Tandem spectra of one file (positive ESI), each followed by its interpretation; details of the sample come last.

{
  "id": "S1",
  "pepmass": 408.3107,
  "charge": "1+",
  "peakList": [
  {"mz": 408.3109, "intensity": 9, "ann": "C24H42NO4+ precursor"},
  {"mz": 374.2772, "intensity": 11},
  {"mz": 373.2739, "intensity": 37, "ann": "C24H37O3+ (H2O + NH3 lost)"},
  {"mz": 356.2667, "intensity": 30},
  {"mz": 355.2635, "intensity": 100, "ann": "C24H35O2+ (2 H2O + NH3 lost)"},
  {"mz": 338.2558, "intensity": 12},
  {"mz": 337.2523, "intensity": 43, "ann": "C24H33O+ (H9NO3 lost)"},
  {"mz": 319.2418, "intensity": 8, "ann": "C24H31+ (H11NO4 lost)"},
  {"mz": 285.2206, "intensity": 4},
  {"mz": 227.1795, "intensity": 3},
  {"mz": 213.1638, "intensity": 7, "ann": "C16H21+"},
  {"mz": 159.1169, "intensity": 5, "ann": "C12H15+"},
  {"mz": 147.1168, "intensity": 4},
  {"mz": 121.1013, "intensity": 3},
  {"mz": 107.0855, "intensity": 3}
]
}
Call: Composition C24H42NO4+; not identified further. Likely class: Steroids and steroid derivatives. Retention time: 298 s.

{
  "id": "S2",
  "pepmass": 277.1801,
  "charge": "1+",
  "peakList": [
  {"mz": 277.1797, "intensity": 15, "ann": "C17H25O3+ precursor"},
  {"mz": 233.1299, "intensity": 44},
  {"mz": 231.1745, "intensity": 11, "ann": "C16H23O+ (CH2O2 lost)"},
  {"mz": 225.1323, "intensity": 7},
  {"mz": 224.1247, "intensity": 14},
  {"mz": 215.1191, "intensity": 8},
  {"mz": 203.1793, "intensity": 7, "ann": "C15H23+ (C2H2O3 lost)"},
  {"mz": 189.0434, "intensity": 12},
  {"mz": 147.1168, "intensity": 8, "ann": "C11H15+"},
  {"mz": 138.0631, "intensity": 10},
  {"mz": 137.0597, "intensity": 100, "ann": "C8H9O2+"},
  {"mz": 135.1169, "intensity": 8, "ann": "C10H15+"},
  {"mz": 121.1012, "intensity": 8, "ann": "C9H13+"},
  {"mz": 111.0441, "intensity": 14, "ann": "C6H7O2+"},
  {"mz": 107.0855, "intensity": 8, "ann": "C8H11+"},
  {"mz": 95.0856, "intensity": 12, "ann": "C7H11+"},
  {"mz": 93.0700, "intensity": 8, "ann": "C7H9+"},
  {"mz": 81.0701, "intensity": 14, "ann": "C6H9+"}
]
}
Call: Composition C17H25O3+; not identified further. Retention time: 299 s.
Candidates for C17H24O3 [M+H]+, with the chance of each: shogaol, CCCCCC=CC(=O)CCc1ccc(O)c(OC)c1 (0.15) | other (0.85)

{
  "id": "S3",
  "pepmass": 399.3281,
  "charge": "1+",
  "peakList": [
  {"mz": 399.3266, "intensity": 100, "ann": "C27H43O2+ precursor"},
  {"mz": 381.3176, "intensity": 39, "ann": "C27H41O+ (H2O lost)"},
  {"mz": 257.2263, "intensity": 23, "ann": "C19H29+"},
  {"mz": 161.1328, "intensity": 37, "ann": "C12H17+"},
  {"mz": 159.1169, "intensity": 23, "ann": "C12H15+"},
  {"mz": 149.1324, "intensity": 24, "ann": "C11H17+"},
  {"mz": 147.1169, "intensity": 44, "ann": "C11H15+"},
  {"mz": 145.1015, "intensity": 25, "ann": "C11H13+"},
  {"mz": 135.1169, "intensity": 45, "ann": "C10H15+"},
  {"mz": 133.1012, "intensity": 26, "ann": "C10H13+"},
  {"mz": 121.1014, "intensity": 34, "ann": "C9H13+"},
  {"mz": 119.0856, "intensity": 28, "ann": "C9H11+"},
  {"mz": 109.1013, "intensity": 58, "ann": "C8H13+"},
  {"mz": 107.0856, "intensity": 37, "ann": "C8H11+"},
  {"mz": 95.0856, "intensity": 42, "ann": "C7H11+"},
  {"mz": 93.0700, "intensity": 25, "ann": "C7H9+"},
  {"mz": 81.0701, "intensity": 46, "ann": "C6H9+"},
  {"mz": 69.0702, "intensity": 25, "ann": "C5H9+"}
]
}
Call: Composition C27H43O2+; not identified further. Likely class: Steroids and steroid derivatives. Retention time: 301 s.

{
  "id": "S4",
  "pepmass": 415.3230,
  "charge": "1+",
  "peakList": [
  {"mz": 415.3221, "intensity": 100, "ann": "C27H43O3+ precursor"},
  {"mz": 398.3148, "intensity": 23},
  {"mz": 397.3117, "intensity": 71, "ann": "C27H41O2+ (H2O lost)"},
  {"mz": 233.1534, "intensity": 20, "ann": "C15H21O2+"},
  {"mz": 215.1435, "intensity": 23},
  {"mz": 161.1327, "intensity": 27, "ann": "C12H17+"},
  {"mz": 159.1168, "intensity": 25, "ann": "C12H15+"},
  {"mz": 147.1167, "intensity": 26, "ann": "C11H15+"},
  {"mz": 145.1014, "intensity": 24, "ann": "C11H13+"},
  {"mz": 135.1167, "intensity": 28, "ann": "C10H15+"},
  {"mz": 133.1014, "intensity": 21, "ann": "C10H13+"},
  {"mz": 121.1013, "intensity": 25, "ann": "C9H13+"},
  {"mz": 119.0855, "intensity": 39, "ann": "C9H11+"},
  {"mz": 115.0866, "intensity": 20},
  {"mz": 109.1012, "intensity": 42, "ann": "C8H13+"},
  {"mz": 107.0857, "intensity": 24, "ann": "C8H11+"},
  {"mz": 95.0856, "intensity": 51, "ann": "C7H11+"},
  {"mz": 81.0701, "intensity": 43, "ann": "C6H9+"}
]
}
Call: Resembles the [M+H-H2O]+ spectrum of 24-oxocholesterol (LMST01010133) (CC(C)C(=O)CCC(C)C1CCC2C3CC=C4CC(O)CCC4(C)C3CCC12C, m/z 383.3308); the precursor differs by +O2. (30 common, 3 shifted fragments) Ion formula C27H43O3+. The formula is firmer than the structure. Retention time: 303 s.

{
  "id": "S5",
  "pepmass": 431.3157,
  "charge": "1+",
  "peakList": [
  {"mz": 431.3174, "intensity": 44, "ann": "C27H43O4+ precursor"},
  {"mz": 414.3087, "intensity": 39},
  {"mz": 413.3043, "intensity": 100, "ann": "C27H41O3+ (H2O lost)"},
  {"mz": 395.2941, "intensity": 61, "ann": "C27H39O2+ (2 H2O lost)"},
  {"mz": 391.2250, "intensity": 30},
  {"mz": 161.1325, "intensity": 35, "ann": "C12H17+"},
  {"mz": 159.1170, "intensity": 26, "ann": "C12H15+"},
  {"mz": 145.1011, "intensity": 26, "ann": "C11H13+"},
  {"mz": 135.1168, "intensity": 29, "ann": "C10H15+"},
  {"mz": 133.1013, "intensity": 29, "ann": "C10H13+"},
  {"mz": 121.1012, "intensity": 39, "ann": "C9H13+"},
  {"mz": 119.0857, "intensity": 38, "ann": "C9H11+"},
  {"mz": 109.1013, "intensity": 39, "ann": "C8H13+"},
  {"mz": 107.0856, "intensity": 41, "ann": "C8H11+"},
  {"mz": 98.9842, "intensity": 28},
  {"mz": 95.0855, "intensity": 62, "ann": "C7H11+"},
  {"mz": 93.0701, "intensity": 27, "ann": "C7H9+"},
  {"mz": 81.0701, "intensity": 45, "ann": "C6H9+"}
]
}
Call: Composition C27H43O4+; not identified further. Likely class: Steroids and steroid derivatives. Retention time: 305 s.

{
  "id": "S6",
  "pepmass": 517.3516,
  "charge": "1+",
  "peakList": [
  {"mz": 517.3490, "intensity": 100, "ann": "C31H49O6+ precursor"},
  {"mz": 499.3386, "intensity": 10},
  {"mz": 498.3587, "intensity": 7},
  {"mz": 293.2095, "intensity": 7, "ann": "C18H29O3+"},
  {"mz": 187.1116, "intensity": 4, "ann": "C13H15O+"},
  {"mz": 185.1319, "intensity": 4, "ann": "C14H17+"},
  {"mz": 161.1318, "intensity": 4, "ann": "C12H17+"},
  {"mz": 147.1170, "intensity": 8, "ann": "C11H15+"},
  {"mz": 145.1012, "intensity": 4, "ann": "C11H13+"},
  {"mz": 133.1008, "intensity": 8, "ann": "C10H13+"},
  {"mz": 121.1009, "intensity": 10, "ann": "C9H13+"},
  {"mz": 119.0855, "intensity": 8, "ann": "C9H11+"},
  {"mz": 109.1012, "intensity": 16, "ann": "C8H13+"},
  {"mz": 107.0855, "intensity": 7, "ann": "C8H11+"},
  {"mz": 95.0857, "intensity": 15, "ann": "C7H11+"},
  {"mz": 93.0698, "intensity": 8, "ann": "C7H9+"},
  {"mz": 81.0699, "intensity": 12, "ann": "C6H9+"},
  {"mz": 69.0702, "intensity": 6, "ann": "C5H9+"}
]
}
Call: The ion is best explained as C31H49O6+. Retention time: 305 s.

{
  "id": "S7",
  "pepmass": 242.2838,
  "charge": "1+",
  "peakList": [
  {"mz": 242.2843, "intensity": 100, "ann": "C16H36N+ precursor"},
  {"mz": 197.1900, "intensity": 3},
  {"mz": 181.1495, "intensity": 1},
  {"mz": 149.1329, "intensity": 1},
  {"mz": 133.1012, "intensity": 1},
  {"mz": 123.1170, "intensity": 2},
  {"mz": 109.1011, "intensity": 3},
  {"mz": 105.0331, "intensity": 1},
  {"mz": 95.0855, "intensity": 3},
  {"mz": 93.0700, "intensity": 2},
  {"mz": 85.1013, "intensity": 12, "ann": "C6H13+"},
  {"mz": 83.0858, "intensity": 2, "ann": "C6H11+"},
  {"mz": 81.0701, "intensity": 2},
  {"mz": 71.0859, "intensity": 21, "ann": "C5H11+"},
  {"mz": 69.0703, "intensity": 3, "ann": "C5H9+"},
  {"mz": 67.0546, "intensity": 1},
  {"mz": 57.0704, "intensity": 25, "ann": "C4H9+"},
  {"mz": 55.0547, "intensity": 2, "ann": "C4H7+"}
]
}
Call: Composition C16H36N+; not identified further. Likely class: Organonitrogen compounds. Retention time: 309 s.

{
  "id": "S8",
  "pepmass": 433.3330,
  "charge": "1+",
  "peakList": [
  {"mz": 415.3224, "intensity": 24, "ann": "C27H43O3+ (H2O lost)"},
  {"mz": 398.3138, "intensity": 31},
  {"mz": 397.3103, "intensity": 100, "ann": "C27H41O2+ (2 H2O lost)"},
  {"mz": 387.3266, "intensity": 20, "ann": "C26H43O2+ (CH2O2 lost)"},
  {"mz": 379.3000, "intensity": 29, "ann": "C27H39O+ (3 H2O lost)"},
  {"mz": 271.2054, "intensity": 17, "ann": "C19H27O+"},
  {"mz": 161.1326, "intensity": 20, "ann": "C12H17+"},
  {"mz": 159.1169, "intensity": 27, "ann": "C12H15+"},
  {"mz": 147.1167, "intensity": 21, "ann": "C11H15+"},
  {"mz": 145.1011, "intensity": 20, "ann": "C11H13+"},
  {"mz": 133.1012, "intensity": 19, "ann": "C10H13+"},
  {"mz": 121.1013, "intensity": 17, "ann": "C9H13+"},
  {"mz": 119.0855, "intensity": 17, "ann": "C9H11+"},
  {"mz": 109.1012, "intensity": 37, "ann": "C8H13+"},
  {"mz": 107.0855, "intensity": 24, "ann": "C8H11+"},
  {"mz": 97.1013, "intensity": 18, "ann": "C7H13+"},
  {"mz": 95.0856, "intensity": 33, "ann": "C7H11+"},
  {"mz": 81.0701, "intensity": 28, "ann": "C6H9+"}
]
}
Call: Composition C27H45O4+; not identified further. Likely class: Steroids and steroid derivatives. Retention time: 311 s.

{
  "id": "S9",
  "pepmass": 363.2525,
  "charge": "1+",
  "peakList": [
  {"mz": 363.2514, "intensity": 17, "ann": "C22H35O4+ precursor"},
  {"mz": 345.2426, "intensity": 10, "ann": "C22H33O3+ (H2O lost)"},
  {"mz": 327.2317, "intensity": 7, "ann": "C22H31O2+ (2 H2O lost)"},
  {"mz": 217.1232, "intensity": 7, "ann": "C14H17O2+"},
  {"mz": 203.1061, "intensity": 4, "ann": "C13H15O2+"},
  {"mz": 191.1067, "intensity": 21, "ann": "C12H15O2+"},
  {"mz": 189.0910, "intensity": 5, "ann": "C12H13O2+"},
  {"mz": 178.0944, "intensity": 12},
  {"mz": 177.0911, "intensity": 100, "ann": "C11H13O2+"},
  {"mz": 163.0756, "intensity": 13, "ann": "C10H11O2+"},
  {"mz": 149.0233, "intensity": 14, "ann": "C8H5O3+"},
  {"mz": 137.0598, "intensity": 61, "ann": "C8H9O2+"},
  {"mz": 123.1168, "intensity": 4, "ann": "C9H15+"},
  {"mz": 109.1013, "intensity": 7, "ann": "C8H13+"},
  {"mz": 107.0856, "intensity": 4, "ann": "C8H11+"},
  {"mz": 95.0855, "intensity": 6, "ann": "C7H11+"},
  {"mz": 81.0701, "intensity": 13, "ann": "C6H9+"},
  {"mz": 57.0704, "intensity": 19, "ann": "C4H9+"}
]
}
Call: Composition C22H35O4+; not identified further. Retention time: 315 s.

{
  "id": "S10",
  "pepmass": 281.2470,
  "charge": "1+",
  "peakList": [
  {"mz": 263.2367, "intensity": 34, "ann": "C18H31O+ (H2O lost)"},
  {"mz": 245.2264, "intensity": 45, "ann": "C18H29+ (2 H2O lost)"},
  {"mz": 161.1326, "intensity": 23},
  {"mz": 149.1326, "intensity": 20, "ann": "C11H17+"},
  {"mz": 147.1168, "intensity": 27, "ann": "C11H15+"},
  {"mz": 133.1012, "intensity": 32, "ann": "C10H13+"},
  {"mz": 121.1012, "intensity": 25, "ann": "C9H13+"},
  {"mz": 119.0856, "intensity": 22, "ann": "C9H11+"},
  {"mz": 111.1169, "intensity": 41, "ann": "C8H15+"},
  {"mz": 109.1012, "intensity": 36, "ann": "C8H13+"},
  {"mz": 97.1012, "intensity": 88, "ann": "C7H13+"},
  {"mz": 95.0856, "intensity": 53, "ann": "C7H11+"},
  {"mz": 83.0857, "intensity": 90, "ann": "C6H11+"},
  {"mz": 81.0701, "intensity": 50, "ann": "C6H9+"},
  {"mz": 69.0702, "intensity": 100, "ann": "C5H9+"},
  {"mz": 67.0546, "intensity": 22, "ann": "C5H7+"},
  {"mz": 57.0704, "intensity": 32, "ann": "C4H9+"},
  {"mz": 55.0548, "intensity": 35, "ann": "C4H7+"}
]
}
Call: Composition C18H33O2+; not identified further. Likely class: Fatty Acyls. Retention time: 316 s.

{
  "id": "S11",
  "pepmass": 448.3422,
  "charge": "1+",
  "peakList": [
  {"mz": 448.3434, "intensity": 12, "ann": "C27H46NO4+ precursor"},
  {"mz": 414.3084, "intensity": 33},
  {"mz": 413.3050, "intensity": 100, "ann": "C27H41O3+ (H2O + NH3 lost)"},
  {"mz": 396.2983, "intensity": 16},
  {"mz": 395.2946, "intensity": 47, "ann": "C27H39O2+ (2 H2O + NH3 lost)"},
  {"mz": 377.2838, "intensity": 15, "ann": "C27H37O+ (H9NO3 lost)"},
  {"mz": 189.1273, "intensity": 15, "ann": "C13H17O+"},
  {"mz": 149.0963, "intensity": 21, "ann": "C10H13O+"},
  {"mz": 135.1169, "intensity": 12, "ann": "C10H15+"},
  {"mz": 123.1167, "intensity": 12, "ann": "C9H15+"},
  {"mz": 121.1012, "intensity": 16, "ann": "C9H13+"},
  {"mz": 109.1012, "intensity": 36, "ann": "C8H13+"},
  {"mz": 107.0855, "intensity": 14, "ann": "C8H11+"},
  {"mz": 97.1013, "intensity": 14, "ann": "C7H13+"},
  {"mz": 95.0856, "intensity": 30, "ann": "C7H11+"},
  {"mz": 83.0857, "intensity": 13, "ann": "C6H11+"},
  {"mz": 81.0701, "intensity": 27, "ann": "C6H9+"},
  {"mz": 69.0703, "intensity": 12, "ann": "C5H9+"}
]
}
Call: Composition C27H46NO4+; not identified further. Retention time: 316 s.

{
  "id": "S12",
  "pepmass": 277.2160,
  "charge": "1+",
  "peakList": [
  {"mz": 277.2158, "intensity": 100, "ann": "C18H29O2+ precursor"},
  {"mz": 235.1696, "intensity": 36, "ann": "C15H23O2+ (C3H6 lost)"},
  {"mz": 161.1328, "intensity": 21, "ann": "C12H17+"},
  {"mz": 151.1115, "intensity": 29, "ann": "C10H15O+"},
  {"mz": 147.1167, "intensity": 22, "ann": "C11H15+"},
  {"mz": 135.1167, "intensity": 29, "ann": "C10H15+"},
  {"mz": 133.1012, "intensity": 21, "ann": "C10H13+"},
  {"mz": 121.1010, "intensity": 31, "ann": "C9H13+"},
  {"mz": 109.1011, "intensity": 24, "ann": "C8H13+"},
  {"mz": 107.0856, "intensity": 40, "ann": "C8H11+"},
  {"mz": 105.0699, "intensity": 22, "ann": "C8H9+"},
  {"mz": 95.0855, "intensity": 28, "ann": "C7H11+"},
  {"mz": 95.0491, "intensity": 27, "ann": "C6H7O+"},
  {"mz": 93.0699, "intensity": 62, "ann": "C7H9+"},
  {"mz": 81.0701, "intensity": 48, "ann": "C6H9+"},
  {"mz": 79.0545, "intensity": 29, "ann": "C6H7+"},
  {"mz": 69.0702, "intensity": 29, "ann": "C5H9+"},
  {"mz": 67.0546, "intensity": 37, "ann": "C5H7+"}
]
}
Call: Composition C18H29O2+; not identified further. Retention time: 316 s.

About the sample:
Source: Rattus norvegicus
Instrument: Q Exactive
Material: feces
Project: ONR RatStudy
Tags: Sleep Deprivation
Accession: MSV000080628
